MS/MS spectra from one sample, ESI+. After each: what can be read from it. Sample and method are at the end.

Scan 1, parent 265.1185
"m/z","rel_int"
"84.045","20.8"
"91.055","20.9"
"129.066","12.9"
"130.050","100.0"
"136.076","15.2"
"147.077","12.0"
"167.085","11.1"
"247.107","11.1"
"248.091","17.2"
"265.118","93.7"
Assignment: Tentative: Phenylacetylglutamine (C13H16N2O4, [M+H]+), O=C(O)C(CCC(N)=O)NC(=O)Cc1ccccc1, or a close isomer. (Organic acids and derivatives / Carboxylic acids and derivatives). Eluted at 0.3 min.

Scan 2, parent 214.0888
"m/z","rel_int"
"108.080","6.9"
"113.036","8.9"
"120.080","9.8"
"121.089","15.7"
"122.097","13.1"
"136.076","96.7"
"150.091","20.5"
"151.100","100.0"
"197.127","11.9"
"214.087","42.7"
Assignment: Ion C10H16NO2S+, likely [M+H]+ of C10H15NO2S; structure open. Likely class: Pyridines and derivatives. Estimated probability 0.94. Eluted at 0.5 min.
Structure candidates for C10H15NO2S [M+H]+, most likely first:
- 4-methoxy-3,5-dimethyl-2-(methylsulfinylmethyl)pyridine, COc1c(C)cnc(CS(C)=O)c1C, p=0.45
- other, p=0.55

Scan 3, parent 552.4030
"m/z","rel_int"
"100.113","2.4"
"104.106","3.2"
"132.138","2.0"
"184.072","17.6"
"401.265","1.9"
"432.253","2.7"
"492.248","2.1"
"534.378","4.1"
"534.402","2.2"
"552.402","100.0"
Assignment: Lipid: LPC 20:0 (C28H58NO7P, [M+H]+). Eluted at 3.4 min.

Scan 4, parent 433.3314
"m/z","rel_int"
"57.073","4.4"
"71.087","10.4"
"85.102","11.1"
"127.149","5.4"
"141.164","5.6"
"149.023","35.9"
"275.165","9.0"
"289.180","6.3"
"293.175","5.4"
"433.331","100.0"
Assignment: Composition C27H45O4+; not identified further. Likely class: Benzene and substituted derivatives. Estimated probability 1.00. Eluted at 5.0 min.

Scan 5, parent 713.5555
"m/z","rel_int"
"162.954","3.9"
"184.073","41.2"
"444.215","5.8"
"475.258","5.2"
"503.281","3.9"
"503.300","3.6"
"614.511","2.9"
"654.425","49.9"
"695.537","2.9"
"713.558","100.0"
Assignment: Formula only (level 4): ion C40H78N2O6P+; adduct uncertain. Eluted at 5.1 min.

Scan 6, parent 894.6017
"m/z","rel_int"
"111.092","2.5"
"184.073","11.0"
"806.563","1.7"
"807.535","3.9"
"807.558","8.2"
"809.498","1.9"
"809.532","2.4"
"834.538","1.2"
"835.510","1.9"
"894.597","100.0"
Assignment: Precursor ion composition C53H85NO8P+; no structure assigned. Eluted at 5.6 min.

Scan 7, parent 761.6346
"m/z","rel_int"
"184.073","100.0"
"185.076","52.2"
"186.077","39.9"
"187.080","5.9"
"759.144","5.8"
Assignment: Unassigned. Eluted at 6.2 min.

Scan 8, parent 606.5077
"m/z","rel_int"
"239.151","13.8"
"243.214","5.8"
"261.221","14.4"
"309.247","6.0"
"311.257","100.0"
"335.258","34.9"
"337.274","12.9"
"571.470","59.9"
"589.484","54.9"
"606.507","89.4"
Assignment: [M+NH4]+ of DG 16:1_18:3, C37H64O5 (rule-based lipid annotation). Chain lengths come from the fragments; sn-positions and double-bond positions are open. Eluted at 6.8 min.

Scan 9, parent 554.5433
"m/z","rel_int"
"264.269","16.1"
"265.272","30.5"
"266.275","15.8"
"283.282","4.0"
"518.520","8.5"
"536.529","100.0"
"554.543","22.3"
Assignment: Unknown. Eluted at 7.1 min.

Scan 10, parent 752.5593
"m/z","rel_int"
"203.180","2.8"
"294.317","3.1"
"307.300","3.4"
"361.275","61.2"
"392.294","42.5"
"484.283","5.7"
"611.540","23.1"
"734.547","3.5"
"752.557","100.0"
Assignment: Composition C43H79NO7P+; not identified further. Likely class: Glycerophospholipids. Estimated probability 0.99. Eluted at 7.3 min.

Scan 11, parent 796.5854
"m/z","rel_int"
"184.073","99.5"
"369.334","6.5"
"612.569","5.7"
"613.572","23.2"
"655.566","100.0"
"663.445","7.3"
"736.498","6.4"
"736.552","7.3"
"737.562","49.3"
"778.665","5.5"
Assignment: Composition C45H83NO8P+; not identified further. Likely class: Glycerophospholipids. Estimated probability 0.99. Eluted at 7.5 min.

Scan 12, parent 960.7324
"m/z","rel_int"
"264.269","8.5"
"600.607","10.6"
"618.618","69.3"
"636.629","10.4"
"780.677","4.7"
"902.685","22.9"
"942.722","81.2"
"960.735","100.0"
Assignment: Ion C53H102NO13+, likely [M+H]+ of C53H101NO13; structure open. Likely class: Sphingolipids. Estimated probability 0.99. Eluted at 7.9 min.

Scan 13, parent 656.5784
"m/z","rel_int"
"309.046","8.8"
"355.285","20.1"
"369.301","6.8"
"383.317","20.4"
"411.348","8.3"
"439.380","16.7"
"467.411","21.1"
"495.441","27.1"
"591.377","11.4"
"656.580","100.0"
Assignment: Ion C39H78NO6+, likely [M+NH4]+ of C39H74O6; structure open. Likely class: Glycerolipids. Estimated probability 0.98. Eluted at 8.7 min.

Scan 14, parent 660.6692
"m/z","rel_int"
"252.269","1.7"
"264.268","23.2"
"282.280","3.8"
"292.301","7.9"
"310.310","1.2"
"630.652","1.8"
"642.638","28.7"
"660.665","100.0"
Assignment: Cer 44:1;O2, C44H87NO3, [M+H-H2O]+; ceramide by its class-specific fragments. Eluted at 9.2 min.

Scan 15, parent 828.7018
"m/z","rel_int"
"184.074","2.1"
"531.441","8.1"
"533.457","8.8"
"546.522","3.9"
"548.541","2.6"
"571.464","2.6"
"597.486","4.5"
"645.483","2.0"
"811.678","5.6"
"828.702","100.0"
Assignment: Composition C52H94NO6+; not identified further. Likely class: Glycerolipids. Estimated probability 0.95. Eluted at 9.5 min.

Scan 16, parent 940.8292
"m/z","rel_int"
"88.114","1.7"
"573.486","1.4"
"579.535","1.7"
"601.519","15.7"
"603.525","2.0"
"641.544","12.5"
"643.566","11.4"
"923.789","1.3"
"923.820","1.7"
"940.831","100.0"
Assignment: Composition C60H110NO6+; not identified further. Likely class: Glycerolipids. Estimated probability 0.96. Eluted at 10.8 min.

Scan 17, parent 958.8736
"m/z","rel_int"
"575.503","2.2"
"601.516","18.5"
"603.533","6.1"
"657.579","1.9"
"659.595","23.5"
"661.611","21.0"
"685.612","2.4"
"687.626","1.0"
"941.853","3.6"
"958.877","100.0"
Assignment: Ion formula probably C61H116NO6+. Eluted at 11.0 min.

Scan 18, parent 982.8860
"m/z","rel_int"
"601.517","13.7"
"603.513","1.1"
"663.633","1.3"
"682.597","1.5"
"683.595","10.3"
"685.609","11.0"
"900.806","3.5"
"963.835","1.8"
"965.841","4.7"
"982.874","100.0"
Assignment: Composition C63H116NO6+; not identified further. Likely class: Glycerolipids. Estimated probability 1.00. Eluted at 11.0 min.

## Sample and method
Sample origin: Homo sapiens
Study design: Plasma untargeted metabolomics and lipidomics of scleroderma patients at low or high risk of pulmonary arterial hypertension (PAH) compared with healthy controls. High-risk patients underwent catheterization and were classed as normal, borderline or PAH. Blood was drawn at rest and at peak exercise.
This injection: material: plasma; clinical group: scleroderma, high risk, borderline pulmonary pressures; method: reversed-phase LC-MS, positive mode, QTOF; treatment: peak exercise
Data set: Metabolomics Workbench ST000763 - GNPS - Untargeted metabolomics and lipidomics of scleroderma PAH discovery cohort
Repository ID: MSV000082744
